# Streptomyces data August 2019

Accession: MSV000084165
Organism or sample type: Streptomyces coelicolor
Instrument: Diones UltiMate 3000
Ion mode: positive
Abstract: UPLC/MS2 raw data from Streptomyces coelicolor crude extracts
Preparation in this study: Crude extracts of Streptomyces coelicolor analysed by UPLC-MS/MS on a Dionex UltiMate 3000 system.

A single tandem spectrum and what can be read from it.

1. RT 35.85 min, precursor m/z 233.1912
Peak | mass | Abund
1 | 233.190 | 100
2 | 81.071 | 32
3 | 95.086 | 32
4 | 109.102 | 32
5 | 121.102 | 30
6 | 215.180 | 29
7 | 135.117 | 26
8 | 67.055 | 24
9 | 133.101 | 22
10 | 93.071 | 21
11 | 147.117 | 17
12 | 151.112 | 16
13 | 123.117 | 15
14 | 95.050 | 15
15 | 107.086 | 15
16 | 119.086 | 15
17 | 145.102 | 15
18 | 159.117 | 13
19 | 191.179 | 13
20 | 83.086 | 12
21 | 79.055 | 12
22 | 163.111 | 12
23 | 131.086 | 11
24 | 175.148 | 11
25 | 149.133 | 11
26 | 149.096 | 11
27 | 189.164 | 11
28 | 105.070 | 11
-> Ion formula C16H25O+; adduct and structure open.
Fragment ions: 233.190 precursor; 215.180 C16H23+ loss of H2O; 159.117 C12H15+ loss of C4H10O; 151.112 C10H15O+ loss of C6H10; 149.133 C11H17+ loss of C5H8O; 147.117 C11H15+ loss of C5H10O; 145.102 C11H13+ loss of C5H12O; 135.117 C10H15+ loss of C6H10O; 133.101 C10H13+; 131.086 C10H11+; 123.117 C9H15+; 121.102 C9H13+; 119.086 C9H11+; 109.102 C8H13+; 107.086 C8H11+; 105.070 C8H9+; 95.086 C7H11+; 95.050 C6H7O+; 93.071 C7H9+; 83.086 C6H11+; 81.071 C6H9+; 79.055 C6H7+; 67.055 C5H7+
